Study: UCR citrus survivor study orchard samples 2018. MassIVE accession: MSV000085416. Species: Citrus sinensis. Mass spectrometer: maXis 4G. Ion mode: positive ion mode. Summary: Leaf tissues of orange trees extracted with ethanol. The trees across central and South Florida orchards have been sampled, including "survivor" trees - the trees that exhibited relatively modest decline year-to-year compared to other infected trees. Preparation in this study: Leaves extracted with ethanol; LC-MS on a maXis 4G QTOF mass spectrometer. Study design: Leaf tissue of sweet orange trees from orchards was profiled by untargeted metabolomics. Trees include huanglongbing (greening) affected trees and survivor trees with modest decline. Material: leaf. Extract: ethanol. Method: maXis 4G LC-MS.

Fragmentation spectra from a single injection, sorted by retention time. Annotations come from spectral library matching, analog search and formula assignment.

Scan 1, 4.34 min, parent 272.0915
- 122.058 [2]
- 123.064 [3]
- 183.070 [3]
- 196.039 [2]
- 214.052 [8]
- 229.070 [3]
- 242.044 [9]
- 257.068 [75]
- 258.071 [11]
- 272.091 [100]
Ion C15H14NO4+, likely [M+H]+ of C15H13NO4; structure open.
Fragment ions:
- 242.044 = C13H8NO4+ (loss of C2H6)
- 257.068 = C14H11NO4+•
- 272.091 = C15H14NO4+ (precursor)

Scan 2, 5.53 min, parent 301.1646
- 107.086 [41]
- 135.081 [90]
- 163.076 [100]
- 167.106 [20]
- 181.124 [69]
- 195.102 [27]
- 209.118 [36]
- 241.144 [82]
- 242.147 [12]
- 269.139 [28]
Ion C15H25O6+, likely [M+H]+ of C15H24O6; structure open.
Fragment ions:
- 107.086 = C8H11+ (loss of C7H14O6)
- 135.081 = C9H11O+ (loss of C6H14O5)
- 163.076 = C10H11O2+ (loss of C5H14O4)
- 167.106 = C10H15O2+ (loss of C5H10O4)
- 195.102 = C11H15O3+ (loss of C4H10O3)
- 241.144 = C13H21O4+ (loss of C2H4O2)
- 269.139 = C14H21O5+ (loss of CH4O)

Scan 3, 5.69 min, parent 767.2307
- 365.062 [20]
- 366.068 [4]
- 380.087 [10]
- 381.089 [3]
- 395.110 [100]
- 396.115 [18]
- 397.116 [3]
Composition C40H40NaO14+; not identified further.
Fragment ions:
- 365.062 = C18H14NaO7+
- 395.110 = C20H20NaO7+

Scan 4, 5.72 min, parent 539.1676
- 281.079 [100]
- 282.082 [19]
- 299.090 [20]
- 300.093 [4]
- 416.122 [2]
Composition C30H28NaO8+; not identified further.
Fragment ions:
- 281.079 = C15H14NaO4+
- 299.090 = C15H16NaO5+

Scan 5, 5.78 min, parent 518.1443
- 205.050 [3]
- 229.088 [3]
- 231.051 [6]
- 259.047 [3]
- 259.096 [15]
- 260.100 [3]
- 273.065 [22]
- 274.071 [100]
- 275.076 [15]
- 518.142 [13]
Composition C28H24NO9+; not identified further.
Fragment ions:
- 259.096 = C15H15O4+
- 274.071 = C14H12NO5+
- 518.142 = C28H24NO9+ (precursor)

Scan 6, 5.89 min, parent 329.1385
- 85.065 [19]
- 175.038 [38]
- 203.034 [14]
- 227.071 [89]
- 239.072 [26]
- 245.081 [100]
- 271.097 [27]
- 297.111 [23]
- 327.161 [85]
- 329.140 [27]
Composition C19H21O5+; not identified further. Class: Coumarins and derivatives.
Fragment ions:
- 85.065 = C5H9O+
- 175.038 = C10H7O3+ (loss of C9H14O2)
- 203.034 = C11H7O4+ (loss of C8H14O)
- 227.071 = C14H11O3+ (loss of C5H10O2)
- 245.081 = C14H13O4+ (loss of C5H8O)
- 271.097 = C16H15O4+ (loss of C3H6O)
- 297.111 = C18H17O4+ (loss of CH4O)
- 329.140 = C19H21O5+ (precursor)

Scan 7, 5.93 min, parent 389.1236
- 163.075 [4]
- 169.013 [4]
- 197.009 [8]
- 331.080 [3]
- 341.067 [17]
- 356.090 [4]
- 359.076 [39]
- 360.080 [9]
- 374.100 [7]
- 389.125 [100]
Level 2: 5-Demethylnobiletin | C20H20O8 | [M+H]+ | COc1ccc(-c2cc(=O)c3c(O)c(OC)c(OC)c(OC)c3o2)cc1OC.
Fragment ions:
- 163.075 = C10H11O2+
- 169.013 = C7H5O5+
- 331.080 = C17H15O7+ (loss of C3H6O)
- 341.067 = C18H13O7+ (loss of C2H8O)
- 359.076 = C18H15O8+ (loss of C2H6)
- 374.100 = C19H18O8+•
- 389.125 = C20H21O8+ (precursor)

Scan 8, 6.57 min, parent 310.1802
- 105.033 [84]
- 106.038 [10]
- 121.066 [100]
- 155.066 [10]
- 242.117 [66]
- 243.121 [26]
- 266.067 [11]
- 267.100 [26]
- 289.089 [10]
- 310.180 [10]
Composition C20H24NO2+; not identified further.
Fragment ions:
- 105.033 = C7H5O+
- 121.066 = C8H9O+ (loss of C12H15NO)
- 242.117 = C15H16NO2+ (loss of C5H8)
- 310.180 = C20H24NO2+ (precursor)

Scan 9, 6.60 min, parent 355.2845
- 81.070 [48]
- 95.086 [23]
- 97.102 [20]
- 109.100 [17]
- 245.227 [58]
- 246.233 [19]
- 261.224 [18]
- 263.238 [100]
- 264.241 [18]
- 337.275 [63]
[M+H]+ of C21H38O4. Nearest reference: MG 18:2; the fit is partial.
Fragment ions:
- 81.070 = C6H9+
- 95.086 = C7H11+
- 97.102 = C7H13+
- 245.227 = C18H29+ (loss of C3H10O4)
- 263.238 = C18H31O+ (loss of C3H8O3)
- 337.275 = C21H37O3+ (loss of H2O)

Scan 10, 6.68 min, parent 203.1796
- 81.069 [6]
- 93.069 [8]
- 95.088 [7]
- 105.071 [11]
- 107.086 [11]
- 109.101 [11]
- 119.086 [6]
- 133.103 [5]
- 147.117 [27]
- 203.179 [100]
Composition C15H23+; not identified further.
Fragment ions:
- 81.069 = C6H9+ (loss of C9H14)
- 93.069 = C7H9+ (loss of C8H14)
- 105.071 = C8H9+ (loss of C7H14)
- 107.086 = C8H11+ (loss of C7H12)
- 109.101 = C8H13+ (loss of C7H10)
- 119.086 = C9H11+ (loss of C6H12)
- 147.117 = C11H15+ (loss of C4H8)
- 203.179 = C15H23+ (precursor)

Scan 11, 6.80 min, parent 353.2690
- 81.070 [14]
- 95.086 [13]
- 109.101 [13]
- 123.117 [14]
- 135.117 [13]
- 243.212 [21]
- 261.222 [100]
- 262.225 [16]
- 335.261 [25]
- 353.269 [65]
Composition C21H37O4+; not identified further.
Fragment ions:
- 81.070 = C6H9+
- 95.086 = C7H11+
- 109.101 = C8H13+
- 123.117 = C9H15+
- 135.117 = C10H15+
- 243.212 = C18H27+ (loss of C3H10O4)
- 261.222 = C18H29O+ (loss of C3H8O3)
- 353.269 = C21H37O4+ (precursor)

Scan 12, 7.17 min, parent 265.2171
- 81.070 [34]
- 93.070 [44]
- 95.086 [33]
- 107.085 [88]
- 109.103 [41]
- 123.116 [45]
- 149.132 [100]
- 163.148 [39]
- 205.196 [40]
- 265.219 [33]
Composition C17H29O2+; not identified further.
Fragment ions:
- 81.070 = C6H9+ (loss of C11H20O2)
- 93.070 = C7H9+ (loss of C10H20O2)
- 95.086 = C7H11+ (loss of C10H18O2)
- 107.085 = C8H11+ (loss of C9H18O2)
- 123.116 = C9H15+ (loss of C8H14O2)
- 149.132 = C11H17+ (loss of C6H12O2)
- 163.148 = C12H19+ (loss of C5H10O2)
- 205.196 = C15H25+ (loss of C2H4O2)
- 265.219 = C17H29O2+ (precursor)

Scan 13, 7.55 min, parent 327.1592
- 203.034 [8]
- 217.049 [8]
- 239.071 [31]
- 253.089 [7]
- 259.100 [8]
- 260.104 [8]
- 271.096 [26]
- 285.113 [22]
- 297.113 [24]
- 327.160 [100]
Composition C20H23O4+; not identified further.
Fragment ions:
- 203.034 = C11H7O4+ (loss of C9H16)
- 217.049 = C12H9O4+ (loss of C8H14)
- 239.071 = C15H11O3+ (loss of C5H12O)
- 260.104 = C15H16O4+•
- 271.096 = C16H15O4+ (loss of C4H8)
- 285.113 = C17H17O4+ (loss of C3H6)
- 297.113 = C18H17O4+ (loss of C2H6)

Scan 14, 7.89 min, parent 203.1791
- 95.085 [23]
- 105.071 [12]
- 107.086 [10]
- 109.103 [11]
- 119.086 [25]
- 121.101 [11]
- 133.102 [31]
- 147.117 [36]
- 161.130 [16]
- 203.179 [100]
Composition C15H23+; not identified further.
Fragment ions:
- 95.085 = C7H11+ (loss of C8H12)
- 105.071 = C8H9+ (loss of C7H14)
- 107.086 = C8H11+ (loss of C7H12)
- 119.086 = C9H11+ (loss of C6H12)
- 121.101 = C9H13+ (loss of C6H10)
- 133.102 = C10H13+ (loss of C5H10)
- 147.117 = C11H15+ (loss of C4H8)
- 203.179 = C15H23+ (precursor)

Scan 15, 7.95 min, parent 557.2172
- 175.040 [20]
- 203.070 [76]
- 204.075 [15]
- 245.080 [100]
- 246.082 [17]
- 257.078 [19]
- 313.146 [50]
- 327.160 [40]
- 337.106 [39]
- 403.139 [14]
Ion C33H33O8+, likely [M+H]+ of C33H32O8; structure open.
Fragment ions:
- 175.040 = C10H7O3+
- 203.070 = C12H11O3+
- 245.080 = C14H13O4+
- 327.160 = C20H23O4+
- 337.106 = C20H17O5+
- 403.139 = C21H23O8+ (loss of C12H10)
Possible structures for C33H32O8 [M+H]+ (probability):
- C=CC(C)(C)c1c2c(c(OC3c4c(ccc5ccc(=O)oc45)OC(C)(C)C3O)c3ccc(=O)oc13)C=CC(C)(C)O2 0.17
- other 0.83

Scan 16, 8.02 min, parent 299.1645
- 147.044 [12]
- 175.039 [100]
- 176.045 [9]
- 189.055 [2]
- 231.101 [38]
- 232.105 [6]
Ion C19H23O3+, likely [M+H]+ of C19H22O3; structure open.
Fragment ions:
- 147.044 = C9H7O2+ (loss of C10H16O)
- 175.039 = C10H7O3+ (loss of C9H16)
- 231.101 = C14H15O3+ (loss of C5H8)
Possible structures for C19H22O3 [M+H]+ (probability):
- 8-(3',3'-dimethylallyl)-7-(3',3'-dimethylallyloxy)coumarin, CC(C)=CCOc1ccc2ccc(=O)oc2c1CC=C(C)C 0.26
- 7-(3-methylbut-2-enoxy)-6-(3-methylbut-2-enyl)chromen-2-one, CC(C)=CCOc1cc2oc(=O)ccc2cc1CC=C(C)C 0.04
- other 0.70

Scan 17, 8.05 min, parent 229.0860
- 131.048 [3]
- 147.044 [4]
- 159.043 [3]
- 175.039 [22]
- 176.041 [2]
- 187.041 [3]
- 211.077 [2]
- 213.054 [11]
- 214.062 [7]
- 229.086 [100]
Composition C14H13O3+; not identified further.
Fragment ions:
- 131.048 = C9H7O+ (loss of C5H6O2)
- 147.044 = C9H7O2+ (loss of C5H6O)
- 159.043 = C10H7O2+ (loss of C4H6O)
- 175.039 = C10H7O3+ (loss of C4H6)
- 213.054 = C13H9O3+ (loss of CH4)
- 214.062 = C13H10O3+•
- 229.086 = C14H13O3+ (precursor)

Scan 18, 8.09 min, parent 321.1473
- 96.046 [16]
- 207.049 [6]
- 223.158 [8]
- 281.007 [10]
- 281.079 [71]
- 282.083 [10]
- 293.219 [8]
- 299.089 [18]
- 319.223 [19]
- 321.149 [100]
Unknown.

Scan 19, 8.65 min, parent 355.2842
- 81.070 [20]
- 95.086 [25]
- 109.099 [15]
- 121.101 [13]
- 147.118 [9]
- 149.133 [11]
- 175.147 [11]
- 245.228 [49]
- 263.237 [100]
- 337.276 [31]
[M+H]+ of MG 18:2, C21H38O4; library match, given at the level the spectrum supports.
Fragment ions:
- 81.070 = C6H9+
- 95.086 = C7H11+
- 121.101 = C9H13+
- 147.118 = C11H15+
- 149.133 = C11H17+
- 175.147 = C13H19+ (loss of C8H20O4)
- 263.237 = C18H31O+ (loss of C3H8O3)

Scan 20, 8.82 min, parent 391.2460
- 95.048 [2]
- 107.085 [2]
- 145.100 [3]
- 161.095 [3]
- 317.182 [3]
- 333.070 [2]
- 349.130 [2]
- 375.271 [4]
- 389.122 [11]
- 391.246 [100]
No confident match or formula.

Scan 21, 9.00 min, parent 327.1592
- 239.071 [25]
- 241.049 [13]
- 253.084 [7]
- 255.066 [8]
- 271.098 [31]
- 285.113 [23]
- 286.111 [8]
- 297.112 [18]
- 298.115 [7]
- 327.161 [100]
Ion C20H23O4+, likely [M+H]+ of C20H22O4; structure open.
Fragment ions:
- 239.071 = C15H11O3+ (loss of C5H12O)
- 241.049 = C14H9O4+ (loss of C6H14)
- 255.066 = C15H11O4+ (loss of C5H12)
- 271.098 = C16H15O4+ (loss of C4H8)
- 285.113 = C17H17O4+ (loss of C3H6)
- 297.112 = C18H17O4+ (loss of C2H6)
- 327.161 = C20H23O4+ (precursor)
Possible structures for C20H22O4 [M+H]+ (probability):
- Dentatin, C=CC(C)(C)c1c2c(c(OC)c3ccc(=O)oc13)C=CC(C)(C)O2 0.29
- C=CC(C)(C)c1c(OC)c2c(c3ccc(=O)oc13)OC(C)(C)C=C2 0.17
- other 0.54

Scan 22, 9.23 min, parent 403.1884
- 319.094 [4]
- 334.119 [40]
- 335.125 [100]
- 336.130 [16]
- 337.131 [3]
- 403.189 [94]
Ion C24H28NaO4+, likely [M+Na]+ of C24H28O4; structure open.
Fragment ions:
- 335.125 = C19H20NaO4+ (loss of C5H8)
- 403.189 = C24H28NaO4+ (precursor)
Possible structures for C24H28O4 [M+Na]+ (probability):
- Ponfolin, C=CC(C)(C)Oc1c2c(c(C(C)(C)C=C)c3oc(=O)ccc13)OC(C)(C)C=C2 0.26
- Clausarin, C=CC(C)(C)c1cc2c(O)c3c(c(C(C)(C)C=C)c2oc1=O)OC(C)(C)C=C3 0.04
- other 0.70

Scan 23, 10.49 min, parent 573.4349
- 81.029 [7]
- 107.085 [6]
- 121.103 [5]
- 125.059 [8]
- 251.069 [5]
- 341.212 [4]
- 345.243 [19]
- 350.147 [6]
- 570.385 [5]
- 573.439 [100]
No annotation.

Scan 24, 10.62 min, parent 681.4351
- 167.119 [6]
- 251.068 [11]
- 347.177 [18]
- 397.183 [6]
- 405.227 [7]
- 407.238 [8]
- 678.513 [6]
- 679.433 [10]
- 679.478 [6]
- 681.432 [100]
Unassigned.

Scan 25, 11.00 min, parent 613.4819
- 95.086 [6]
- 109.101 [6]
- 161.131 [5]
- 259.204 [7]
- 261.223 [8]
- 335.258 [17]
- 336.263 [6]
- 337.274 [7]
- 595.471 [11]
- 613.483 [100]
Ion C39H65O5+, likely [M+H]+ of C39H64O5; structure open.
Fragment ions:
- 95.086 = C7H11+
- 109.101 = C8H13+
- 335.258 = C21H35O3+
- 337.274 = C21H37O3+
- 595.471 = C39H63O4+ (loss of H2O)
- 613.483 = C39H65O5+ (precursor)

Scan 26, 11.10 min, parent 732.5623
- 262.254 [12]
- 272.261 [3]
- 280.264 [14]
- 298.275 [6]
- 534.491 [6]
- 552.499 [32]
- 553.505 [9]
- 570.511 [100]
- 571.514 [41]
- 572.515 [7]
Ion C40H78NO10+, likely [M+H]+ of C40H77NO10; structure open. Class: Sphingolipids.
Fragment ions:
- 262.254 = C18H32N+
- 280.264 = C18H34NO+
- 298.275 = C18H36NO2+
- 552.499 = C34H66NO4+ (loss of C6H12O6)
- 570.511 = C34H68NO5+ (loss of C6H10O5)

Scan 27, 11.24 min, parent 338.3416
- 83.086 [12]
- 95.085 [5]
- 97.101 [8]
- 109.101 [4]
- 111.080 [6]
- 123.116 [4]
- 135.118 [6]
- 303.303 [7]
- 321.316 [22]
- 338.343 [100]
Ion C22H44NO+, likely [M+H]+ of C22H43NO; structure open. Class: Fatty Acyls.
Fragment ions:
- 83.086 = C6H11+
- 95.085 = C7H11+
- 97.101 = C7H13+
- 109.101 = C8H13+
- 111.080 = C7H11O+
- 321.316 = C22H41O+ (loss of NH3)
- 338.343 = C22H44NO+ (precursor)

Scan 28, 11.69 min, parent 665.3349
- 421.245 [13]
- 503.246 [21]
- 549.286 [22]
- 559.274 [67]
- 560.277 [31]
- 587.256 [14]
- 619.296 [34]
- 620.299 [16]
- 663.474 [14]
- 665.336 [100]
Unknown.

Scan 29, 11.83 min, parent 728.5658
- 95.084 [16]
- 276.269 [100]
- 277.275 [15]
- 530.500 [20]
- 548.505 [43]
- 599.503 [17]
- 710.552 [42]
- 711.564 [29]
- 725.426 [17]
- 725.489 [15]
Lipid HexCer 35:2;O3 (C41H77NO9, [M+H]+); chains and positions are not fixed.
Fragment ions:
- 276.269 = C19H34N+
- 548.505 = C35H66NO3+ (loss of C6H12O6)
- 599.503 = C39H67O4+ (loss of C2H11NO5)
- 711.564 = C41H77NO8+•

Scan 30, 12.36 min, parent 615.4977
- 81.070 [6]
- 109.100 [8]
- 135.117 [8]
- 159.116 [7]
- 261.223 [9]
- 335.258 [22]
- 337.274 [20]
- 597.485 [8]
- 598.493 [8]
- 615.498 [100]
Ion formula probably C39H67O5+.
Fragment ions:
- 81.070 = C6H9+
- 109.100 = C8H13+
- 135.117 = C10H15+
- 159.116 = C12H15+
- 335.258 = C21H35O3+
- 337.274 = C21H37O3+
- 597.485 = C39H65O4+ (loss of H2O)
- 615.498 = C39H67O5+ (precursor)
